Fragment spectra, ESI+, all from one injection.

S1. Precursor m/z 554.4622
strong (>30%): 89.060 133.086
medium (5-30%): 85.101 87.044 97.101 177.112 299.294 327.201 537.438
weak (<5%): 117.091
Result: Likely formula C29H60O8 ([M+NH4]+, ion C29H64NO8+). Likely class: Organooxygen compounds. Confidence 0.99. Retention time: 11.6 min.
Possible structures for C29H60O8 [M+NH4]+ (probability): CCCCCCCCCCCCCCCOCCOCCOCCOCCOCCOCCOCCO 0.48 | something else 0.52
Peak assignments: 85.101 C6H13+ | 87.044 C4H7O2+ | 97.101 C7H13+ | 299.294 C19H39O2+ | 327.201 C14H31O8+ | 537.438 C29H61O8+ loss of NH3

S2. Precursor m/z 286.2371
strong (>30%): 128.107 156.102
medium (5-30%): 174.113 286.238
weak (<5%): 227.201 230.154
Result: Likely formula C16H31NO3 ([M+H]+, ion C16H32NO3+). Confidence 0.71. Retention time: 10.1 min.
Peak assignments: 128.107 C7H14NO+ | 156.102 C8H14NO2+ | 174.113 C8H16NO3+ | 286.238 C16H32NO3+ (precursor)

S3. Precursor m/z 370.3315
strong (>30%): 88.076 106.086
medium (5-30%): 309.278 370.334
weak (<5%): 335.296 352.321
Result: [M+H]+ of FA 18:1 amide of diethanolamine, C22H43NO3. Confidence 0.92. Retention time: 11.0 min.
Peak assignments: 88.076 C4H10NO+ | 106.086 C4H12NO2+ | 309.278 C20H37O2+ loss of C2H7NO | 352.321 C22H42NO2+ loss of H2O | 370.334 C22H44NO3+ (precursor)

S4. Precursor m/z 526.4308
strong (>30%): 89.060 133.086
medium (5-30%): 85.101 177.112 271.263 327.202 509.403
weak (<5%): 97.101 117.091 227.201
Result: Likely formula C27H56O8 ([M+NH4]+, ion C27H60NO8+). Likely class: Organooxygen compounds. Confidence 0.96. Retention time: 11.1 min.
Possible structures for C27H56O8 [M+NH4]+ (probability): CCCCCCCCCCCCCOCCOCCOCCOCCOCCOCCOCCO 0.19 | CCCCCCCCCCCC(C)OCCOCCOCCOCCOCCOCCOCCO (in silico) 0.10 | something else 0.71
Peak assignments: 85.101 C6H13+ | 271.263 C17H35O2+ | 327.202 C14H31O8+ | 509.403 C27H57O8+ loss of NH3

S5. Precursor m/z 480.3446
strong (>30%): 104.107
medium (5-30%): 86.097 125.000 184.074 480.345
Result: Composition C24H51NO6P+; not identified further. Likely class: Glycerophospholipids. Confidence 1.00. Retention time: 10.1 min.
Peak assignments: 86.097 C5H12N+ | 104.107 C5H14NO+ | 125.000 C2H6O4P+ | 184.074 C5H15NO4P+ | 480.345 C24H51NO6P+ (precursor)

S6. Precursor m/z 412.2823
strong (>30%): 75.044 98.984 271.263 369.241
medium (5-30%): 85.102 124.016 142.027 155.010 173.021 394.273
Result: Composition C19H43NO6P+; not identified further. Confidence 1.00. Retention time: 9.8 min.
Peak assignments: 75.044 C3H7O2+ | 85.102 C6H13+ | 98.984 H4O4P+ | 124.016 C2H7NO3P+ | 142.027 C2H9NO4P+ | 155.010 C3H8O5P+ | 173.021 C3H10O6P+ | 271.263 C17H35O2+ | 369.241 C17H38O6P+ loss of C2H5N | 394.273 C19H41NO5P+ loss of H2O

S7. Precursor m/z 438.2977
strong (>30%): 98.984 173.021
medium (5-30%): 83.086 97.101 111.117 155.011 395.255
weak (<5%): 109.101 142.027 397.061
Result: Composition C21H45NO6P+; not identified further. Likely class: Glycerophospholipids. Confidence 1.00. Retention time: 10.1 min.
Peak assignments: 83.086 C6H11+ | 97.101 C7H13+ | 98.984 H4O4P+ | 109.101 C8H13+ | 111.117 C8H15+ | 155.011 C3H8O5P+ | 173.021 C3H10O6P+ | 395.255 C19H40O6P+ loss of C2H5N

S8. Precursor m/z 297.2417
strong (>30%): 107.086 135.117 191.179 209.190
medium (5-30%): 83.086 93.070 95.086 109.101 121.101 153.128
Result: Composition C18H33O3+; not identified further. Confidence 1.00. Retention time: 9.6 min.
Peak assignments: 83.086 C6H11+ | 93.070 C7H9+ | 95.086 C7H11+ | 107.086 C8H11+ | 109.101 C8H13+ | 121.101 C9H13+ | 135.117 C10H15+ | 153.128 C10H17O+ | 191.179 C14H23+ | 209.190 C14H25O+ loss of C4H8O2

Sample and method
Source given for the study: environmental samples
MS platform: Q Exactive
Run details: method: C18 reverse phase, positive ESI, Q Exactive; material: seawater dissolved organic matter; latitude and longitude as deposited: 34.85 N, 121.54 W; extract: PPL solid-phase extraction, methanol elution
Dataset: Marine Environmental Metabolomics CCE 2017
